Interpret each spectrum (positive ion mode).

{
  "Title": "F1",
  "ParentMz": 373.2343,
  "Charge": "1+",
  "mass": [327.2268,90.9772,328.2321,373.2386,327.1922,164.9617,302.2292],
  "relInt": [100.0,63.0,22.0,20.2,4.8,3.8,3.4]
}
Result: Unknown. RT = 435 s

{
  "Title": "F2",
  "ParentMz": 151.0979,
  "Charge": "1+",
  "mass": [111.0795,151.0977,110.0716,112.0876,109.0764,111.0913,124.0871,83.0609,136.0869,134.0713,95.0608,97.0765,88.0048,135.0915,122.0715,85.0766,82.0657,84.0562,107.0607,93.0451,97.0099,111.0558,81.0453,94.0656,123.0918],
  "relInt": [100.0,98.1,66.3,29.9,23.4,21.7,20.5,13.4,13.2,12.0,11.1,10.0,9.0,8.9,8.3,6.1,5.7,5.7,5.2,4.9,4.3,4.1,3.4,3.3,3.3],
  "ion": ["","precursor","C5H8N3+ loss of C2H3N","C5H10N3+ loss of C2HN","C6H9N2+ loss of CH2N2","C6H11N2+ loss of CN2","C6H10N3+ loss of HCN","C4H7N2+ loss of C3H4N2","","C7H8N3+ loss of NH3","C5H7N2+ loss of C2H4N2","C5H9N2+ loss of C2H2N2","","","C6H8N3+ loss of CH3N","C4H9N2+ loss of C3H2N2","C5H8N+ loss of C2H3N3","C3H6N3+ loss of C4H5N","C6H7N2+ loss of CH4N2","C5H5N2+ loss of C2H6N2","","","","",""]
}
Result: The ion is C7H11N4+. Estimated probability 0.99. RT = 436 s

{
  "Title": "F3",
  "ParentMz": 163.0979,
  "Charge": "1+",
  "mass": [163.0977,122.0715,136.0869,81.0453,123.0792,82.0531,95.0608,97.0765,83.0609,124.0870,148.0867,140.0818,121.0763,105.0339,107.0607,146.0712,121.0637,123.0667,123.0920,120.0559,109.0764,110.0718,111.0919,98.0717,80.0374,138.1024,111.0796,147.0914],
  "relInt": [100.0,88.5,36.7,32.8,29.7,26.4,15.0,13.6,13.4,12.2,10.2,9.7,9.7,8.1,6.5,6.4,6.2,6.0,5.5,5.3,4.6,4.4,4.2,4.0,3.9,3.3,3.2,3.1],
  "ion": ["precursor","C6H8N3+ loss of C2H3N","C7H10N3+ loss of HCN","C4H5N2+ loss of C4H6N2","","","C5H7N2+ loss of C3H4N2","C5H9N2+ loss of C3H2N2","C4H7N2+ loss of C4H4N2","C6H10N3+ loss of C2HN","","","C7H9N2+ loss of CH2N2","","C6H7N2+ loss of C2H4N2","C8H8N3+ loss of NH3","","","","C6H6N3+ loss of C2H5N","C6H9N2+ loss of C2H2N2","C5H8N3+ loss of C3H3N","","C4H8N3+ loss of C4H3N","","","",""]
}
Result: The ion is C8H11N4+. Estimated probability 1.00. RT = 436 s

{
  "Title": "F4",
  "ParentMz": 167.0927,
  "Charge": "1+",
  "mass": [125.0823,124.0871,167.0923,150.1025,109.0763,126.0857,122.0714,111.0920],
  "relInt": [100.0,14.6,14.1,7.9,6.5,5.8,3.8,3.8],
  "ion": ["C5H9N4+ loss of C2H2O","C6H10N3+ loss of HNCO","precursor","","C6H9N2+ loss of CH2N2O","","",""]
}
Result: C7H11N4O+; most likely C7H10N4O as [M+H]+. No structure assigned. Class: Organonitrogen compounds. Estimated probability 0.95. RT = 436 s.
Chance of each structure for C7H10N4O [M+H]+: CC(=O)Nc1nc(C)nc(C)n1 (in silico) (6%) | CC(=O)Nc1nnc(C)c(C)n1 (in silico) (5%) | N-[6-(methylamino)pyrimidin-4-yl]acetamide, CNc1cc(NC(C)=O)ncn1 (4%) | not listed (85%)

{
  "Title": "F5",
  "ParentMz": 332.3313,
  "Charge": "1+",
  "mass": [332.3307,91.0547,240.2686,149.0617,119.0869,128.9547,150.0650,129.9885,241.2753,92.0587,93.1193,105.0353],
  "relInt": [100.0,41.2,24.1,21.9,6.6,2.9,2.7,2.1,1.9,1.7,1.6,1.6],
  "ion": ["precursor","C7H7+","C16H34N+ loss of C7H8","","","","","","","","",""]
}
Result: The ion is C23H42N+. Class: Benzene and substituted derivatives. Estimated probability 1.00. RT = 438 s

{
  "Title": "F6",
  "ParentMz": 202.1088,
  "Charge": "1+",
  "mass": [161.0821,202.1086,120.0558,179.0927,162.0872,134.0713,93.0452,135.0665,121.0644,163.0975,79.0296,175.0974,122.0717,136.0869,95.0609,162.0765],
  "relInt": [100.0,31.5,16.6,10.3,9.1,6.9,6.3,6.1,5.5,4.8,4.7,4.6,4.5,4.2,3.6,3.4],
  "ion": ["C8H9N4+ loss of C2H3N","precursor","C6H6N3+ loss of C4H6N2","","","C7H8N3+ loss of C3H4N2","C5H5N2+ loss of C5H7N3","C6H7N4+ loss of C4H5N","","C8H11N4+ loss of C2HN","C4H3N2+ loss of C6H9N3","C9H11N4+ loss of HCN","C6H8N3+ loss of C4H4N2","C7H10N3+ loss of C3H2N2","",""]
}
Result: The ion is C10H12N5+. Estimated probability 0.99. RT = 439 s

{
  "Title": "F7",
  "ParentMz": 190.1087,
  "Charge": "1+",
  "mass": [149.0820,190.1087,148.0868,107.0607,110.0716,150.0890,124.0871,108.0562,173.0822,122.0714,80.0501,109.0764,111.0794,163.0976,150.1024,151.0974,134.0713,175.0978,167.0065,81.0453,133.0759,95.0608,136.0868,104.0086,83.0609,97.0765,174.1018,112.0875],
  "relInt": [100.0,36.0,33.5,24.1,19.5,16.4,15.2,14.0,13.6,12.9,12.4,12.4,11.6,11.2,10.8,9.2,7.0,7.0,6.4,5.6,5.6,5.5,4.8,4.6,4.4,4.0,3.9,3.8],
  "ion": ["C7H9N4+ loss of C2H3N","precursor","C8H10N3+ loss of CH2N2","C6H7N2+ loss of C3H5N3","C5H8N3+ loss of C4H4N2","","C6H10N3+ loss of C3H2N2","C5H6N3+ loss of C4H6N2","C9H9N4+ loss of NH3","C6H8N3+ loss of C3H4N2","C5H6N+ loss of C4H6N4","C6H9N2+ loss of C3H3N3","","C8H11N4+ loss of HCN","C8H12N3+ loss of CN2","C7H11N4+ loss of C2HN","C7H8N3+ loss of C2H4N2","","","C4H5N2+ loss of C5H7N3","C8H9N2+ loss of CH3N3","C5H7N2+ loss of C4H5N3","C7H10N3+ loss of C2H2N2","","C4H7N2+ loss of C5H5N3","C5H9N2+ loss of C4H3N3","",""]
}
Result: The ion is C9H12N5+. Estimated probability 0.97. RT = 439 s

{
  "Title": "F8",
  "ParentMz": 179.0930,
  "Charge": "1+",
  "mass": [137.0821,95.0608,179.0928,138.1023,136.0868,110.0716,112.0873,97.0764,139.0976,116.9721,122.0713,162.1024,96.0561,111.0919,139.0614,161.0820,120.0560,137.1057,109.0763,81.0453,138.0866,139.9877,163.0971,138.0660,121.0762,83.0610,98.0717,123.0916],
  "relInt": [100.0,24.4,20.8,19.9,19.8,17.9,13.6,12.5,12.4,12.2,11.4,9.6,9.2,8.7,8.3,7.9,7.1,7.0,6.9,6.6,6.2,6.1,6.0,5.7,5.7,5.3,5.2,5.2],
  "ion": ["C6H9N4+ loss of C2H2O","C5H7N2+ loss of C3H4N2O","precursor","","C7H10N3+ loss of HNCO","C5H8N3+ loss of C3H3NO","C5H10N3+ loss of C3HNO","C5H9N2+ loss of C3H2N2O","","","C6H8N3+ loss of C2H3NO","","C4H6N3+ loss of C4H5NO","C6H11N2+ loss of C2N2O","C5H7N4O+ loss of C3H4","C8H9N4+ loss of H2O","C6H6N3+ loss of C2H5NO","","C6H9N2+ loss of C2H2N2O","C4H5N2+ loss of C4H6N2O","","","","C6H8N3O+ loss of C2H3N","C7H9N2+ loss of CH2N2O","C4H7N2+ loss of C4H4N2O","C4H8N3+ loss of C4H3NO",""]
}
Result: The ion is C8H11N4O+. Estimated probability 0.96. RT = 440 s

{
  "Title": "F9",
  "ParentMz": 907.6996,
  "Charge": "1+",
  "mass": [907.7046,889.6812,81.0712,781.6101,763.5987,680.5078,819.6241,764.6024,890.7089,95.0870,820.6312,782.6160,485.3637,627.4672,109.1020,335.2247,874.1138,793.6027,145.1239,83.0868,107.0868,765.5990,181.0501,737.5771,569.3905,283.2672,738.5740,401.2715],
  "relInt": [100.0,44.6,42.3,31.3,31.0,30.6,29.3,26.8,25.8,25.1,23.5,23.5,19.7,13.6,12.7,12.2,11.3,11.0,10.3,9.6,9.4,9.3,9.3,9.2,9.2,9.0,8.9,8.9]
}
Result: Not annotated. RT = 440 s

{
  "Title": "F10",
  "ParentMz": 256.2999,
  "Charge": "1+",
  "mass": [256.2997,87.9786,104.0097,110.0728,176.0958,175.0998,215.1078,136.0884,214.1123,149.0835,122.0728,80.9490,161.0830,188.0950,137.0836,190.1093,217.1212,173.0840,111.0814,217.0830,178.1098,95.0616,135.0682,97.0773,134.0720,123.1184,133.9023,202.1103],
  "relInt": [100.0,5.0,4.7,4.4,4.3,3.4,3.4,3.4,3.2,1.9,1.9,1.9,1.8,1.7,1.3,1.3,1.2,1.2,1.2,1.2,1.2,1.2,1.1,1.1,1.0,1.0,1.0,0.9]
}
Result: Unknown. RT = 441 s

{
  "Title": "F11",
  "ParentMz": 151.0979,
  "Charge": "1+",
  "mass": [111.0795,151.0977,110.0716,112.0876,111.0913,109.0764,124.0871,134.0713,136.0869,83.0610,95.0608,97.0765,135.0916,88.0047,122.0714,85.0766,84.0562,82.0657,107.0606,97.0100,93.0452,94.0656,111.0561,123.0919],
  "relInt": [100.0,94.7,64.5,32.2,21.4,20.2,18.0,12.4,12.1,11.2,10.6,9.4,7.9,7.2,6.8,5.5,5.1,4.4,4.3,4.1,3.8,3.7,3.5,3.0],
  "ion": ["","precursor","C5H8N3+ loss of C2H3N","C5H10N3+ loss of C2HN","C6H11N2+ loss of CN2","C6H9N2+ loss of CH2N2","C6H10N3+ loss of HCN","C7H8N3+ loss of NH3","","C4H7N2+ loss of C3H4N2","C5H7N2+ loss of C2H4N2","C5H9N2+ loss of C2H2N2","","","C6H8N3+ loss of CH3N","C4H9N2+ loss of C3H2N2","C3H6N3+ loss of C4H5N","C5H8N+ loss of C2H3N3","C6H7N2+ loss of CH4N2","","","","",""]
}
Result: The ion is C7H11N4+. Estimated probability 0.99. RT = 441 s

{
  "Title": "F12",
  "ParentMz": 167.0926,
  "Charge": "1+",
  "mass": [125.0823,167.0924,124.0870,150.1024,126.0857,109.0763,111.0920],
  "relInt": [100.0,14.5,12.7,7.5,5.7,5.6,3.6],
  "ion": ["C5H9N4+ loss of C2H2O","precursor","C6H10N3+ loss of HNCO","","","C6H9N2+ loss of CH2N2O",""]
}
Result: C7H11N4O+; most likely C7H10N4O as [M+H]+. No structure assigned. Class: Organonitrogen compounds. Estimated probability 0.95. RT = 442 s.
Chance of each structure for C7H10N4O [M+H]+: CC(=O)Nc1nc(C)nc(C)n1 (in silico) (6%) | CC(=O)Nc1nnc(C)c(C)n1 (in silico) (5%) | N-[6-(methylamino)pyrimidin-4-yl]acetamide, CNc1cc(NC(C)=O)ncn1 (4%) | not listed (85%)

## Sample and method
Listed for the study as a whole: Homo sapiens, environmental samples
Instrument: Orbitrap (Q-Exactive)
Preparation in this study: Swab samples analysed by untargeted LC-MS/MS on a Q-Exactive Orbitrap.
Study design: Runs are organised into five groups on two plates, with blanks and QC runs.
Material: swab
